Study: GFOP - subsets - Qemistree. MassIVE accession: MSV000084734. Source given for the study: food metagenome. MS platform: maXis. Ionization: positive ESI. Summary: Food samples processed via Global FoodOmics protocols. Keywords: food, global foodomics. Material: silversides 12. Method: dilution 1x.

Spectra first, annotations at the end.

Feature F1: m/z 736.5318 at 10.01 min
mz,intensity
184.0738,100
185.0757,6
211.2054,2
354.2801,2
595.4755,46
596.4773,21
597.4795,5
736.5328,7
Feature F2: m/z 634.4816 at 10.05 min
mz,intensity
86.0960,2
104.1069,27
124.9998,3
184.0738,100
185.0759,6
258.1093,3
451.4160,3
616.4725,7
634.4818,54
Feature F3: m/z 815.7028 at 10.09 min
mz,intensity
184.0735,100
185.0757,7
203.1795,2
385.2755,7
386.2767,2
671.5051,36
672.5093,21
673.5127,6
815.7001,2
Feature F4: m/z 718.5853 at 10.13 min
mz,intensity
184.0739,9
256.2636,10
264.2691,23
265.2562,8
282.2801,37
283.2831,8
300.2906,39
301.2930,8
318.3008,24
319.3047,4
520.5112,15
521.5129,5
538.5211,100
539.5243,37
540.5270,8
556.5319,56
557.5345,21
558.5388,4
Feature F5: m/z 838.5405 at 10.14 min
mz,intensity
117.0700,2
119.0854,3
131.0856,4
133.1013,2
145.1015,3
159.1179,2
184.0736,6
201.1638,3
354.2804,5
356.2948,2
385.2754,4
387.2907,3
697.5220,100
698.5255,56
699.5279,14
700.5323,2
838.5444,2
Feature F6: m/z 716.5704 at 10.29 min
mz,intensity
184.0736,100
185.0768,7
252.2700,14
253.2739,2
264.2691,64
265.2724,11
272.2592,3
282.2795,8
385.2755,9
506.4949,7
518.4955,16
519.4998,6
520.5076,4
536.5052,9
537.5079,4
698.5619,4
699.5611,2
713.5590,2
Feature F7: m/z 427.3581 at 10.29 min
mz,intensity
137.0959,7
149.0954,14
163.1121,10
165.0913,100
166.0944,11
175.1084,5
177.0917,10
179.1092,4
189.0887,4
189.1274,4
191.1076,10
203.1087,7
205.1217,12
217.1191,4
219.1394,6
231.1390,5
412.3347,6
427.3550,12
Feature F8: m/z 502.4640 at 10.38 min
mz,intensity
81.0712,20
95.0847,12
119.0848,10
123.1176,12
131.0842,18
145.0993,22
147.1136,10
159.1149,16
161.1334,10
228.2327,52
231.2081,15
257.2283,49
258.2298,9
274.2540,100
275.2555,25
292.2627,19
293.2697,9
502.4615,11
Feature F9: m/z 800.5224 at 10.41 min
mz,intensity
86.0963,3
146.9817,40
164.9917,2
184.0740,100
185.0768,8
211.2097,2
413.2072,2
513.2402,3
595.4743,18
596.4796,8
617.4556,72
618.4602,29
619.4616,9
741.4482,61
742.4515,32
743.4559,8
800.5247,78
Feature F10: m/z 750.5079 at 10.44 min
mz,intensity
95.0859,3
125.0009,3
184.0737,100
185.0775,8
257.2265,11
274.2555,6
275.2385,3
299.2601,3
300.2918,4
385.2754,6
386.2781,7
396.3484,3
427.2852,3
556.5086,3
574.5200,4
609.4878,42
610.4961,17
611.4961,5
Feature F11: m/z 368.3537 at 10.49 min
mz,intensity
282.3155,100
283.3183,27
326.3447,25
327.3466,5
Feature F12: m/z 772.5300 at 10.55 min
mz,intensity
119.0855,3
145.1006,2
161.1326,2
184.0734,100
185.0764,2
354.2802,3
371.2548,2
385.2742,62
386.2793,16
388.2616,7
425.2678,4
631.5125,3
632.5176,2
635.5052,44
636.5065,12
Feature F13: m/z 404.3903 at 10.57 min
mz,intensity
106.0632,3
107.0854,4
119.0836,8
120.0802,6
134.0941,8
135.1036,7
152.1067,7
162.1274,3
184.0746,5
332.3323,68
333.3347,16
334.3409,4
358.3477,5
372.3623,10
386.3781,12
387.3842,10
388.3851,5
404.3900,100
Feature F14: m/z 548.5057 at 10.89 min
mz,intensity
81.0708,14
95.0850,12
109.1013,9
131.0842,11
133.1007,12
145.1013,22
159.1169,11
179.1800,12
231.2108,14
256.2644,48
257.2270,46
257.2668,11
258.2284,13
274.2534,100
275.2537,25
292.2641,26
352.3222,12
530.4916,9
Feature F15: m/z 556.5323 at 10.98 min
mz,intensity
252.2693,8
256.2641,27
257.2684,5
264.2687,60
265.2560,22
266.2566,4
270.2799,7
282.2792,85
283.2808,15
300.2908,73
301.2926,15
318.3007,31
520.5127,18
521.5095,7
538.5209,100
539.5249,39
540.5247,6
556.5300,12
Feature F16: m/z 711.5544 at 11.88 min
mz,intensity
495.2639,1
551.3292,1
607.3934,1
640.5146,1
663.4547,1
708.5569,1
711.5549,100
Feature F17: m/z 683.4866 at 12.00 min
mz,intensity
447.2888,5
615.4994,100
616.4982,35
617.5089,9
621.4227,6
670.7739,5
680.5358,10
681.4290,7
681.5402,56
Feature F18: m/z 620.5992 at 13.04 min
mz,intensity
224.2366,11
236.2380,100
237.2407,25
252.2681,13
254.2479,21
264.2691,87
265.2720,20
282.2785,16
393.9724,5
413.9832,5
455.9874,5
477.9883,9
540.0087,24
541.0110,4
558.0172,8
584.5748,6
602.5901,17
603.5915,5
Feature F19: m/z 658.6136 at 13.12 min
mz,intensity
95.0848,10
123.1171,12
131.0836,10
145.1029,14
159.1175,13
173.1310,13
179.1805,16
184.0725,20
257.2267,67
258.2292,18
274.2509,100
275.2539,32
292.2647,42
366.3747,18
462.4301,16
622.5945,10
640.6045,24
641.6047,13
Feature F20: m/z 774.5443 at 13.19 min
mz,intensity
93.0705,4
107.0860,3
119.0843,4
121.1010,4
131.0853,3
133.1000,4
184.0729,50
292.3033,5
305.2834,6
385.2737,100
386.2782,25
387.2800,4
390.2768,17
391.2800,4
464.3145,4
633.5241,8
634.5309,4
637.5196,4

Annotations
F1 (736.5318): Lipid: PC O-34:6 (C42H74NO7P, [M+H]+). Sum composition; the individual chains are not resolved.
Fragment ions: 736.5328: C42H75NO7P+ precursor | 595.4755: C39H63O4+ (loss of C3H12NO3P) | 184.0738: C5H15NO4P+
F2 (634.4816): Likely formula C34H68NO7P ([M+H]+, ion C34H69NO7P+). Class: Glycerophospholipids.
Fragment ions: 634.4818: C34H69NO7P+ precursor | 616.4725: C34H67NO6P+ (loss of H2O) | 184.0738: C5H15NO4P+ | 104.1069: C5H14NO+
F3 (815.7028): SM 42:1;O2, C47H95N2O6P, [M+H]+; sphingomyelin by its class-specific fragments.
Fragment ions: 815.7001: C47H96N2O6P+ precursor | 184.0735: C5H15NO4P+
F4 (718.5853): Likely formula C40H79NO9 ([M+H]+, ion C40H80NO9+). Class: Fatty Acyls.
Fragment ions: 556.5319: C34H70NO4+ (loss of C6H10O5) | 538.5211: C34H68NO3+ (loss of C6H12O6) | 520.5112: C34H66NO2+ (loss of C6H14O7) | 318.3008: C18H40NO3+ | 300.2906: C18H38NO2+ | 282.2801: C18H36NO+ | 264.2691: C18H34N+ | 256.2636: C16H34NO+
F5 (838.5405): Ion formula C49H77NO8P+; adduct and structure open. Class: Glycerophospholipids.
Fragment ions: 838.5444: C49H77NO8P+ precursor | 698.5255: C43H73NO4P+ (loss of C6H4O4) | 697.5220: C47H69O4+ (loss of C2H8NO4P) | 354.2804: C24H36NO+ | 184.0736: C5H15NO4P+
F6 (716.5704): Level 3: C40H77NO9 | [M+H]+ | HexCer 34:1;O3 or isomer. Sum composition; the individual chains are not resolved. Class: hexosylceramide.
Fragment ions: 506.4949: C33H64NO2+ | 282.2795: C18H36NO+ | 264.2691: C18H34N+ | 252.2700: C17H34N+ | 184.0736: C9H12O4+•
F7 (427.3581): Ion formula C29H47O2+; adduct and structure open. Class: Prenol lipids.
Fragment ions: 427.3550: C29H47O2+ precursor | 231.1390: C15H19O2+ (loss of C14H28) | 205.1217: C13H17O2+ | 191.1076: C12H15O2+ | 177.0917: C11H13O2+ | 165.0913: C10H13O2+ | 163.1121: C11H15O+ | 149.0954: C10H13O+ | 137.0959: C9H13O+
Chance of each structure for C29H46O2 [M+H]+: CC(C)=CCCC(C)=CCCC(C)CCCC1(C)CCc2c(C)c(O)c(C)c(C)c2O1: 0.48 | none of these: 0.52
F8 (502.4640): Ion formula C33H60NO2+; adduct and structure open. This ion alone may not settle the call.
Fragment ions: 502.4615: C33H60NO2+ precursor | 292.2627: C19H34NO+ | 274.2540: C19H32N+ | 228.2327: C14H30NO+ | 161.1334: C12H17+ | 123.1176: C9H15+ | 119.0848: C9H11+ | 95.0847: C7H11+
F9 (800.5224): Ion formula C44H76NNaO8P+; adduct and structure open. Class: Glycerophospholipids.
Fragment ions: 800.5247: C44H76NNaO8P+ precursor | 742.4515: C41H68NaO8P+• | 741.4482: C41H67NaO8P+ (loss of C3H9N) | 146.9817: C2H5NaO4P+
F10 (750.5079): Ion formula C42H73NO8P+; adduct and structure open. Class: Glycerophospholipids.
Fragment ions: 610.4961: C36H69NO4P+ (loss of C6H4O4) | 609.4878: C40H65O4+ (loss of C2H8NO4P) | 574.5200: C37H68NO3+ (loss of C5H5O5P) | 257.2265: C19H29+ | 184.0737: C5H15NO4P+
F11 (368.3537): Ion formula C23H46NO2+; adduct and structure open.
Fragment ions: 282.3155: C19H40N+ (loss of C4H6O2)
F12 (772.5300): Ion formula C45H75NO7P+; adduct and structure open. Class: Glycerophospholipids.
Fragment ions: 635.5052: C42H67O4+ (loss of C3H8NO3P) | 385.2742: C25H37O3+ | 184.0734: C5H15NO4P+
F13 (404.3903): Level 4: C27H49NO | [M+H]+.
Fragment ions: 404.3900: C27H50NO+ precursor | 387.3842: C27H49N+• | 386.3781: C27H48N+ (loss of H2O) | 372.3623: C26H46N+ (loss of CH4O) | 358.3477: C25H44N+ (loss of C2H6O) | 332.3323: C23H42N+ (loss of C4H8O) | 162.1274: C11H16N+ | 152.1067: C9H14NO+ | 135.1036: C9H13N+• | 120.0802: C8H10N+ | 107.0854: C8H11+
F14 (548.5057): Likely formula C35H65NO3 ([M+H]+, ion C35H66NO3+). Class: Sphingolipids.
Fragment ions: 530.4916: C35H64NO2+ (loss of H2O) | 352.3222: C22H42NO2+ (loss of C13H24O) | 292.2641: C19H34NO+ | 274.2534: C19H32N+ | 257.2270: C19H29+ | 256.2644: C16H34NO+ | 231.2108: C17H27+ | 179.1800: C13H23+ | 159.1169: C12H15+ | 145.1013: C11H13+ | 133.1007: C10H13+ | 109.1013: C8H13+ | 95.0850: C7H11+ | 81.0708: C6H9+
F15 (556.5323): Ion formula C34H70NO4+; adduct and structure open. Class: Sphingolipids.
Fragment ions: 556.5300: C34H70NO4+ precursor | 538.5209: C34H68NO3+ (loss of H2O) | 318.3007: C18H40NO3+ | 300.2908: C18H38NO2+ | 282.2792: C18H36NO+ | 270.2799: C17H36NO+ | 264.2687: C18H34N+ | 256.2641: C16H34NO+ | 252.2693: C17H34N+
F16 (711.5544): Not annotated.
F17 (683.4866): Unknown.
F18 (620.5992): Fragments are those of a ceramide. Mass fits Cer 40:2;O2, C40H77NO3, as [M+H]+.
Fragment ions: 602.5901: C40H76NO2+ (loss of H2O) | 584.5748: C40H74NO+ (loss of 2 H2O) | 282.2785: C18H36NO+ | 264.2691: C18H34N+ | 254.2479: C16H32NO+ | 252.2681: C17H34N+ | 236.2380: C16H30N+ | 224.2366: C15H30N+
F19 (658.6136): Likely formula C43H79NO3 ([M+H]+, ion C43H80NO3+).
Fragment ions: 640.6045: C43H78NO2+ (loss of H2O) | 622.5945: C43H76NO+ (loss of 2 H2O) | 462.4301: C30H56NO2+ (loss of C13H24O) | 366.3747: C24H48NO+ | 292.2647: C19H34NO+ | 274.2509: C19H32N+ | 257.2267: C19H29+ | 159.1175: C12H15+ | 123.1171: C9H15+ | 95.0848: C7H11+
F20 (774.5443): Ion formula C45H77NO7P+; adduct and structure open. Class: Glycerophospholipids.
Fragment ions: 634.5309: C39H73NO3P+ (loss of C6H4O4) | 633.5241: C43H69O3+ (loss of C2H8NO4P) | 385.2737: C25H37O3+ | 305.2834: C21H37O+ | 184.0729: C5H15NO4P+ | 121.1010: C9H13+
